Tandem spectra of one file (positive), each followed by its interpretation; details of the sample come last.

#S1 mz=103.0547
103.0544, int 100 (precursor)
95.0493, int 11
78.0418, int 3
77.0385, int 78 (C6H5+ (loss of C2H2))
-> Ion formula C8H7+; adduct and structure open. May be an in-source fragment. Elutes at 193 s.

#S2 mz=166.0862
131.0495, int 4
121.0844, int 12
120.0811, int 100 (C8H10N+ phenylalanine immonium)
107.0496, int 3
105.0450, int 5
104.0579, int 3
103.0544, int 29 (C8H7+ (loss of CH5NO2))
91.0544, int 8 (C7H7+ benzyl/tropylium)
79.0542, int 3
77.0385, int 22 (C6H5+ phenyl)
-> C9H11NO2, seen as [M+H]+; assigned to Phenylalanine, NC(Cc1ccccc1)C(=O)O. Class: Carboxylic acids and derivatives. Elutes at 195 s.
Candidates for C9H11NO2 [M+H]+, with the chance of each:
Phenylalanine, NC(Cc1ccccc1)C(=O)O, p=0.93
other, p=0.07

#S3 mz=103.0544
103.0545, int 100 (precursor)
95.0492, int 8
78.0421, int 4
77.0385, int 83 (C6H5+ (loss of C2H2))
-> Ion formula C8H7+; adduct and structure open. May be an in-source fragment. Elutes at 195 s.

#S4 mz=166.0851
131.0491, int 4
121.0841, int 14
120.0807, int 100 (C8H10N+ phenylalanine immonium)
107.0491, int 3
105.0448, int 6
103.0543, int 29 (C8H7+ (loss of CH5NO2))
93.0700, int 3
91.0542, int 8 (C7H7+ benzyl/tropylium)
79.0541, int 4
77.0384, int 22 (C6H5+ phenyl)
-> C9H11NO2, seen as [M+H]+; assigned to Phenylalanine, NC(Cc1ccccc1)C(=O)O. Class: Carboxylic acids and derivatives. Elutes at 196 s.
Candidates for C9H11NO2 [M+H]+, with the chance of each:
Phenylalanine, NC(Cc1ccccc1)C(=O)O, p=0.93
other, p=0.07

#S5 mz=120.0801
120.0808, int 100 (precursor)
118.0650, int 3
105.0449, int 7
104.0576, int 4
103.0543, int 55 (C8H7+ (loss of NH3))
95.0493, int 2
93.0699, int 10 (C7H9+ (loss of HCN))
91.0543, int 15 (C7H7+ (loss of CH3N))
77.0384, int 28 (C6H5+ (loss of C2H5N))
65.0383, int 4 (C5H5+ (loss of C3H5N))
-> Ion formula C8H10N+; adduct and structure open. Elutes at 196 s.

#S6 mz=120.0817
120.0808, int 100 (precursor)
118.0652, int 3
105.0448, int 7
104.0577, int 5
103.0543, int 57 (C8H7+ (loss of NH3))
95.0492, int 2
93.0698, int 11 (C7H9+ (loss of HCN))
91.0543, int 13 (C7H7+ (loss of CH3N))
77.0384, int 28 (C6H5+ (loss of C2H5N))
65.0384, int 4 (C5H5+ (loss of C3H5N))
-> Ion formula C8H10N+; adduct and structure open. Elutes at 198 s.

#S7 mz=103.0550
103.0542, int 100 (precursor)
95.0490, int 9
78.0414, int 3
77.0385, int 84 (C6H5+ (loss of C2H2))
-> Ion formula C8H7+; adduct and structure open. May be an in-source fragment. Elutes at 198 s.

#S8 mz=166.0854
131.0494, int 4
121.0842, int 14
120.0809, int 100 (C8H10N+ phenylalanine immonium)
107.0493, int 3
105.0449, int 5
103.0544, int 28 (C8H7+ (loss of CH5NO2))
93.0699, int 3
91.0545, int 7 (C7H7+ benzyl/tropylium)
79.0543, int 3
77.0385, int 21 (C6H5+ phenyl)
-> C9H11NO2, seen as [M+H]+; assigned to Phenylalanine, NC(Cc1ccccc1)C(=O)O. Class: Carboxylic acids and derivatives. Elutes at 199 s.
Candidates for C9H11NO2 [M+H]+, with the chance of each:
Phenylalanine, NC(Cc1ccccc1)C(=O)O, p=0.93
other, p=0.07

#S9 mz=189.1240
144.1206, int 3
143.1179, int 28 (C7H15N2O+ (loss of CH2O2))
133.1048, int 3
132.1021, int 42 (C6H14NO2+ (loss of C2H3NO))
87.0998, int 6
86.0963, int 100 (C5H12N+)
75.0552, int 9 (C2H7N2O+)
69.0697, int 6 (C5H9+)
-> C8H17N2O3+; most likely C8H16N2O3 as [M+H]+. No structure assigned. Class: Carboxylic acids and derivatives. Elutes at 205 s.
Candidates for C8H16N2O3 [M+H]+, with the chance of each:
Gly-Ile, CCC(C)C(NC(=O)CN)C(=O)O, p=0.16
Gly-Leu, CC(C)CC(NC(=O)CN)C(=O)O, p=0.12
other, p=0.72

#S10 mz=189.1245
144.1213, int 4
143.1185, int 33 (C7H15N2O+ (loss of CH2O2))
132.1025, int 41 (C6H14NO2+ (loss of C2H3NO))
87.1001, int 4
86.0965, int 100 (C5H12N+)
84.9596, int 3
75.0552, int 11 (C2H7N2O+)
69.0699, int 4
-> C8H17N2O3+; most likely C8H16N2O3 as [M+H]+. No structure assigned. Class: Carboxylic acids and derivatives. Elutes at 210 s.
Candidates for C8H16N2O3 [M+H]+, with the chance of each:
Gly-Ile, CCC(C)C(NC(=O)CN)C(=O)O, p=0.16
Gly-Leu, CC(C)CC(NC(=O)CN)C(=O)O, p=0.12
other, p=0.72

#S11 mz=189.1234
144.1202, int 2
143.1182, int 35 (C7H15N2O+ (loss of CH2O2))
133.1049, int 3
132.1021, int 37 (C6H14NO2+ (loss of C2H3NO))
87.0991, int 5
86.0964, int 100 (C5H12N+)
75.0554, int 9 (C2H7N2O+)
69.0697, int 6 (C5H9+)
-> C8H17N2O3+; most likely C8H16N2O3 as [M+H]+. No structure assigned. Class: Carboxylic acids and derivatives. Elutes at 212 s.
Candidates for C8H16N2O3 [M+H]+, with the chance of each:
Gly-Ile, CCC(C)C(NC(=O)CN)C(=O)O, p=0.16
Gly-Leu, CC(C)CC(NC(=O)CN)C(=O)O, p=0.12
other, p=0.72

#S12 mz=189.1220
144.1209, int 4
143.1180, int 36 (C7H15N2O+ (loss of CH2O2))
132.1019, int 41 (C6H14NO2+ (loss of C2H3NO))
87.0997, int 6
86.0963, int 100 (C5H12N+)
75.0550, int 11 (C2H7N2O+)
69.0696, int 5 (C5H9+)
-> C8H17N2O3+; most likely C8H16N2O3 as [M+H]+. No structure assigned. Class: Carboxylic acids and derivatives. Elutes at 214 s.
Candidates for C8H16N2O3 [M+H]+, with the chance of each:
Gly-Ile, CCC(C)C(NC(=O)CN)C(=O)O, p=0.17
Gly-Leu, CC(C)CC(NC(=O)CN)C(=O)O, p=0.09
other, p=0.74

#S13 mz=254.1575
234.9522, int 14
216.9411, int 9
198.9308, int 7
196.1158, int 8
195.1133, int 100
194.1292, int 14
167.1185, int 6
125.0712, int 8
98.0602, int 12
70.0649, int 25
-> No annotation. Elutes at 224 s.

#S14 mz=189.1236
143.1181, int 20 (C7H15N2O+ (loss of CH2O2))
133.1061, int 5
132.1021, int 59 (C6H14NO2+ (loss of C2H3NO))
86.0964, int 100 (C5H12N+)
-> C8H17N2O3+; most likely C8H16N2O3 as [M+H]+. No structure assigned. Class: Carboxylic acids and derivatives. Elutes at 229 s.
Candidates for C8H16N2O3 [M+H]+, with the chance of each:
Gly-Ile, CCC(C)C(NC(=O)CN)C(=O)O, p=0.16
Gly-Leu, CC(C)CC(NC(=O)CN)C(=O)O, p=0.12
other, p=0.72

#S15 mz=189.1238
143.1181, int 19 (C7H15N2O+ (loss of CH2O2))
133.1049, int 3
132.1022, int 50 (C6H14NO2+ (loss of C2H3NO))
87.1000, int 4
86.0965, int 100 (C5H12N+)
84.9594, int 4
-> C8H17N2O3+; most likely C8H16N2O3 as [M+H]+. No structure assigned. Class: Carboxylic acids and derivatives. Elutes at 232 s.
Candidates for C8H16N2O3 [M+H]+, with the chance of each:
Gly-Ile, CCC(C)C(NC(=O)CN)C(=O)O, p=0.16
Gly-Leu, CC(C)CC(NC(=O)CN)C(=O)O, p=0.12
other, p=0.72

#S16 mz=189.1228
143.1187, int 19 (C7H15N2O+ (loss of CH2O2))
133.1053, int 6
132.1021, int 54 (C6H14NO2+ (loss of C2H3NO))
87.0996, int 5
86.0964, int 100 (C5H12N+)
-> C8H17N2O3+; most likely C8H16N2O3 as [M+H]+. No structure assigned. Class: Carboxylic acids and derivatives. Elutes at 233 s.
Candidates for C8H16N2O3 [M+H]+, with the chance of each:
Gly-Ile, CCC(C)C(NC(=O)CN)C(=O)O, p=0.15
Gly-Leu, CC(C)CC(NC(=O)CN)C(=O)O, p=0.12
other, p=0.73

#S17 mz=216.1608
159.1209, int 8
158.1180, int 100 (C8H16NO2+ (loss of C3H6O))
130.1229, int 10 (C7H16NO+ (loss of C4H6O2))
113.1161, int 5
112.1124, int 54 (C7H14N+)
86.0966, int 11 (C5H12N+)
72.0811, int 5 (C4H10N+)
70.0649, int 2
69.0702, int 5 (C5H9+)
-> C11H22NO3+; most likely C11H21NO3 as [M+H]+. No structure assigned. Class: Carboxylic acids and derivatives. Elutes at 297 s.
Candidates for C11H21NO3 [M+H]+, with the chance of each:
CCC(C)C(NC(C)CC(C)=O)C(=O)O, p=0.38
CC(=O)CC(C)NC(CC(C)C)C(=O)O, p=0.03
other, p=0.59

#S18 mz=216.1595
170.1541, int 2
159.1210, int 8
158.1177, int 100 (C8H16NO2+ (loss of C3H6O))
130.1223, int 10 (C7H16NO+ (loss of C4H6O2))
113.1159, int 4
112.1120, int 43 (C7H14N+)
102.0550, int 14 (C4H8NO2+)
86.0963, int 9 (C5H12N+)
70.0651, int 2
-> C11H22NO3+; most likely C11H21NO3 as [M+H]+. No structure assigned. Class: Carboxylic acids and derivatives. Elutes at 324 s.
Candidates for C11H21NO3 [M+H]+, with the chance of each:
CCC(C)C(NC(C)CC(C)=O)C(=O)O, p=0.38
CC(=O)CC(C)NC(CC(C)C)C(=O)O, p=0.03
other, p=0.59

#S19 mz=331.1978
175.1081, int 53 (C7H15N2O3+)
157.0972, int 27 (C7H13N2O2+)
129.1024, int 49 (C6H13N2O+)
73.0849, int 5
72.0808, int 100 (C4H10N+)
-> C14H27N4O5+; most likely C14H26N4O5 as [M+H]+. No structure assigned. Elutes at 325 s.

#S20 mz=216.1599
159.1209, int 10
158.1178, int 100 (C8H16NO2+ (loss of C3H6O))
130.1230, int 9 (C7H16NO+ (loss of C4H6O2))
113.1159, int 5
112.1122, int 48 (C7H14N+)
102.0551, int 17 (C4H8NO2+)
86.0964, int 10 (C5H12N+)
70.0651, int 2
-> C11H22NO3+; most likely C11H21NO3 as [M+H]+. No structure assigned. Class: Carboxylic acids and derivatives. Elutes at 326 s.
Candidates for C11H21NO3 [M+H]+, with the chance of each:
CCC(C)C(NC(C)CC(C)=O)C(=O)O, p=0.38
CC(=O)CC(C)NC(CC(C)C)C(=O)O, p=0.03
other, p=0.59

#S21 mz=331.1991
176.1107, int 5
175.1080, int 47 (C7H15N2O3+)
157.0972, int 23 (C7H13N2O2+)
129.1022, int 54 (C6H13N2O+)
72.0808, int 100 (C4H10N+)
-> C14H27N4O5+; most likely C14H26N4O5 as [M+H]+. No structure assigned. Elutes at 326 s.

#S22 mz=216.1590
159.1212, int 9
158.1175, int 100 (C8H16NO2+ (loss of C3H6O))
130.1227, int 9 (C7H16NO+ (loss of C4H6O2))
113.1156, int 4
112.1121, int 48 (C7H14N+)
102.0550, int 17 (C4H8NO2+)
86.0962, int 10 (C5H12N+)
70.0651, int 2
-> C11H22NO3+; most likely C11H21NO3 as [M+H]+. No structure assigned. Class: Carboxylic acids and derivatives. Elutes at 329 s.
Candidates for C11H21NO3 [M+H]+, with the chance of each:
CCC(C)C(NC(C)CC(C)=O)C(=O)O, p=0.38
CC(=O)CC(C)NC(CC(C)C)C(=O)O, p=0.03
other, p=0.59

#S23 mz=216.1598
159.1214, int 9
158.1180, int 100 (C8H16NO2+ (loss of C3H6O))
130.1228, int 8 (C7H16NO+ (loss of C4H6O2))
113.1160, int 3
112.1123, int 45 (C7H14N+)
102.0553, int 17 (C4H8NO2+)
86.0965, int 10 (C5H12N+)
70.0654, int 2
-> C11H22NO3+; most likely C11H21NO3 as [M+H]+. No structure assigned. Class: Carboxylic acids and derivatives. Elutes at 330 s.
Candidates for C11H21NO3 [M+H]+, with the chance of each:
CCC(C)C(NC(C)CC(C)=O)C(=O)O, p=0.38
CC(=O)CC(C)NC(CC(C)C)C(=O)O, p=0.03
other, p=0.59

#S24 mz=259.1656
202.1271, int 12
201.1236, int 100 (C9H17N2O3+ (loss of C3H6O))
156.1210, int 7
155.1180, int 79 (C8H15N2O+)
98.0964, int 5 (C6H12N+)
72.0807, int 11 (C4H10N+)
-> C12H23N2O4+; most likely C12H22N2O4 as [M+H]+. No structure assigned. Class: Carboxylic acids and derivatives. Elutes at 334 s.
Candidates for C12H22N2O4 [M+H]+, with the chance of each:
CC(=O)CC(C)NCC(=O)NC(C(=O)O)C(C)C, p=0.38
other, p=0.62

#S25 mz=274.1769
259.1439, int 5
216.9411, int 2
175.0875, int 2
157.0971, int 13 (C7H13N2O2+)
130.1057, int 7
129.1024, int 100 (C6H13N2O+)
118.0862, int 6 (C5H12NO2+)
91.0538, int 2
73.0842, int 3
72.0807, int 41 (C4H10N+)
-> C12H24N3O4+; most likely C12H23N3O4 as [M+H]+. No structure assigned. Elutes at 340 s.
Candidates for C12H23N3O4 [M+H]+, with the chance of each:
Gly-Val-Val, CC(C)C(NC(=O)C(NC(=O)CN)C(C)C)C(=O)O, p=0.45
Val-Gly-Val, CC(C)C(N)C(=O)NCC(=O)NC(C(=O)O)C(C)C, p=0.05
other, p=0.50

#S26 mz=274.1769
259.1438, int 3
157.0981, int 15 (C7H13N2O2+)
130.1060, int 7
129.1026, int 100 (C6H13N2O+)
118.0867, int 10 (C5H12NO2+)
72.0809, int 45 (C4H10N+)
-> C12H24N3O4+; most likely C12H23N3O4 as [M+H]+. No structure assigned. Elutes at 341 s.
Candidates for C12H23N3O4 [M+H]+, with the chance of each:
Gly-Val-Val, CC(C)C(NC(=O)C(NC(=O)CN)C(C)C)C(=O)O, p=0.45
Val-Gly-Val, CC(C)C(N)C(=O)NCC(=O)NC(C(=O)O)C(C)C, p=0.05
other, p=0.50

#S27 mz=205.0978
189.0745, int 14
188.0714, int 90 (C11H10NO2+ (loss of NH3))
159.0926, int 13 (C10H11N2+ tryptophan immonium)
146.0606, int 100 (C9H8NO+ (loss of C2H5NO))
144.0810, int 23 (C10H10N+ (loss of CH3NO2))
143.0734, int 16
118.0652, int 30 (C8H8N+ (loss of C3H5NO2))
117.0576, int 23
115.0547, int 30 (C9H7+ (loss of C2H6N2O2))
91.0546, int 32 (C7H7+)
-> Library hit: Tryptophan; C11H12N2O2; [M+H]+; NC(Cc1c[nH]c2ccccc12)C(=O)O. (Organoheterocyclic compounds / Indoles and derivatives). Elutes at 348 s.

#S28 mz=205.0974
188.0711, int 98 (C11H10NO2+ (loss of NH3))
159.0920, int 13 (C10H11N2+ tryptophan immonium)
146.0604, int 100 (C9H8NO+ (loss of C2H5NO))
144.0809, int 23 (C10H10N+ (loss of CH3NO2))
143.0732, int 15
130.0654, int 12 (C9H8N+ indolylmethyl (quinolinium))
118.0652, int 33 (C8H8N+ (loss of C3H5NO2))
117.0577, int 20
115.0544, int 30 (C9H7+ (loss of C2H6N2O2))
91.0544, int 29 (C7H7+)
-> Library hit: Tryptophan; C11H12N2O2; [M+H]+; NC(Cc1c[nH]c2ccccc12)C(=O)O. Belongs to Organoheterocyclic compounds / Indoles and derivatives. Elutes at 349 s.

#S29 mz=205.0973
189.0740, int 12
188.0709, int 98 (C11H10NO2+ (loss of NH3))
159.0919, int 13 (C10H11N2+ tryptophan immonium)
146.0602, int 100 (C9H8NO+ (loss of C2H5NO))
144.0809, int 21 (C10H10N+ (loss of CH3NO2))
143.0729, int 15
118.0652, int 34 (C8H8N+ (loss of C3H5NO2))
117.0574, int 21
115.0544, int 29 (C9H7+ (loss of C2H6N2O2))
91.0543, int 27 (C7H7+)
-> Level 2: Tryptophan | C11H12N2O2 | [M+H]+ | NC(Cc1c[nH]c2ccccc12)C(=O)O. Class: Organoheterocyclic compounds > Indoles and derivatives. Elutes at 351 s.

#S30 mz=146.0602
146.0604, int 17 (precursor)
144.0813, int 39
119.0691, int 10
118.0657, int 100 (C8H8N+ (loss of CO))
117.0576, int 18
115.0543, int 7
91.0544, int 46 (C7H7+ (loss of C2HNO))
90.0466, int 12
89.0390, int 12 (C7H5+ (loss of C2H3NO))
65.0384, int 10 (C5H5+ (loss of C4H3NO))
-> Ion formula C9H8NO+; adduct and structure open. Class: Indoles and derivatives. May be an in-source fragment. Elutes at 351 s.

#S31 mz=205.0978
188.0711, int 95 (C11H10NO2+ (loss of NH3))
159.0922, int 12 (C10H11N2+ tryptophan immonium)
146.0603, int 100 (C9H8NO+ (loss of C2H5NO))
144.0810, int 19 (C10H10N+ (loss of CH3NO2))
143.0730, int 14
130.0655, int 12 (C9H8N+ indolylmethyl (quinolinium))
118.0653, int 30 (C8H8N+ (loss of C3H5NO2))
117.0575, int 21
115.0545, int 26 (C9H7+ (loss of C2H6N2O2))
91.0545, int 26 (C7H7+)
-> Putatively Tryptophan (C11H12N2O2, [M+H]+): c1(CC(N)C(=O)O)c[nH]c2ccccc12. Belongs to Indoles and derivatives. Elutes at 354 s.

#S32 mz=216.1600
159.1214, int 9
158.1181, int 100 (C8H16NO2+ (loss of C3H6O))
158.0601, int 2
130.1232, int 9 (C7H16NO+ (loss of C4H6O2))
130.0664, int 2
113.1157, int 3
112.1126, int 44 (C7H14N+)
102.0553, int 16 (C4H8NO2+)
86.0970, int 11 (C5H12N+)
-> C11H22NO3+; most likely C11H21NO3 as [M+H]+. No structure assigned. Class: Carboxylic acids and derivatives. Elutes at 355 s.
Candidates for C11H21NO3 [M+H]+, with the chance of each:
CCC(C)C(NC(C)CC(C)=O)C(=O)O, p=0.38
CC(=O)CC(C)NC(CC(C)C)C(=O)O, p=0.03
other, p=0.59

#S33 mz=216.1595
159.1214, int 10
158.1178, int 100 (C8H16NO2+ (loss of C3H6O))
158.0600, int 4
130.1225, int 8 (C7H16NO+ (loss of C4H6O2))
130.0657, int 2
113.1158, int 3
112.1120, int 46 (C7H14N+)
102.0550, int 16 (C4H8NO2+)
86.0964, int 9 (C5H12N+)
-> C11H22NO3+; most likely C11H21NO3 as [M+H]+. No structure assigned. Class: Carboxylic acids and derivatives. Elutes at 355 s.
Candidates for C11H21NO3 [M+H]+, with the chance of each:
CCC(C)C(NC(C)CC(C)=O)C(=O)O, p=0.38
CC(=O)CC(C)NC(CC(C)C)C(=O)O, p=0.03
other, p=0.59

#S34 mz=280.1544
223.1152, int 15
222.1128, int 100 (C12H16NO3+ (loss of C3H6O))
176.1074, int 17 (C11H14NO+)
165.0548, int 15 (C9H9O3+)
136.0756, int 11 (C8H10NO+)
123.0445, int 8 (C7H7O2+)
119.0492, int 5 (C8H7O+)
95.0491, int 9 (C6H7O+)
91.0544, int 12 (C7H7+)
-> Ion formula C15H22NO4+; adduct and structure open. Class: Carboxylic acids and derivatives. Elutes at 357 s.

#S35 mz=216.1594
159.1213, int 9
158.1179, int 100 (C8H16NO2+ (loss of C3H6O))
158.0603, int 9
130.1226, int 8 (C7H16NO+ (loss of C4H6O2))
130.0657, int 6
113.1153, int 4
112.1124, int 43 (C7H14N+)
102.0553, int 16 (C4H8NO2+)
86.0960, int 7 (C5H12N+)
-> C11H22NO3+; most likely C11H21NO3 as [M+H]+. No structure assigned. Class: Carboxylic acids and derivatives. Elutes at 357 s.
Candidates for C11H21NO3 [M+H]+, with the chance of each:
CCC(C)C(NC(C)CC(C)=O)C(=O)O, p=0.38
CC(=O)CC(C)NC(CC(C)C)C(=O)O, p=0.03
other, p=0.59

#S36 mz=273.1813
216.1429, int 11
215.1397, int 100 (C10H19N2O3+ (loss of C3H6O))
170.1372, int 2
169.1341, int 26 (C9H17N2O+)
129.1024, int 3 (C6H13N2O+)
118.0863, int 3 (C5H12NO2+)
72.0808, int 7 (C4H10N+)
70.0653, int 15 (C4H8N+)
-> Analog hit: a known compound | CC(=O)CC(C)NCC(=O)NC(C(=O)O)C(C)C | [M+H]+ | delta +14.0157 | +CH2. Formula C13H24N2O4, [M+H]+. The scaffold is a hypothesis. Elutes at 373 s.

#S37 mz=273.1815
216.1423, int 12
215.1395, int 100 (C10H19N2O3+ (loss of C3H6O))
175.1089, int 2
169.1338, int 22 (C9H17N2O+)
129.1024, int 3
118.0866, int 3
72.0808, int 9 (C4H10N+)
70.0652, int 16 (C4H8N+)
-> C13H25N2O4+; most likely C13H24N2O4 as [M+H]+. No structure assigned. Class: Carboxylic acids and derivatives. Elutes at 374 s.
Candidates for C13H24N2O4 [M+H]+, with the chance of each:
CCC(CC(C)=O)NCC(=O)NC(C(=O)O)C(C)C (in silico), p=0.13
other, p=0.87

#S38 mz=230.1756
211.1090, int 13
173.1375, int 14
172.1338, int 100 (C9H18NO2+ (loss of C3H6O))
169.0976, int 13
141.1024, int 15
126.1285, int 30 (C8H16N+)
116.0710, int 40 (C5H10NO2+)
113.0346, int 9
86.0965, int 38 (C5H12N+)
70.0651, int 12 (C4H8N+)
-> C12H24NO3+; most likely C12H23NO3 as [M+H]+. No structure assigned. Class: Carboxylic acids and derivatives. Elutes at 376 s.
Candidates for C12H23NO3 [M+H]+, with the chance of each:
4-methyl-2-[(2-methyl-4-oxopentan-2-yl)amino]pentanoic acid, CC(=O)CC(C)(C)NC(CC(C)C)C(=O)O, p=0.08
CCC(C)C(NC(C)(C)CC(C)=O)C(=O)O (in silico), p=0.05
other, p=0.87

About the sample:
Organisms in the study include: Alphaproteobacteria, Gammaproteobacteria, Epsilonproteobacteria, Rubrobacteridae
MS platform: maXis
Study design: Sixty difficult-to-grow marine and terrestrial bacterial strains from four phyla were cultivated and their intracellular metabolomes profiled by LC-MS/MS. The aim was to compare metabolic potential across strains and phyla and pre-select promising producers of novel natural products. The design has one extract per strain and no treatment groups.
Sample metadata: method: C18 reversed phase, positive ESI, maXis QToF; extract: acetone extract of biomass; material: bacterial cells
Study: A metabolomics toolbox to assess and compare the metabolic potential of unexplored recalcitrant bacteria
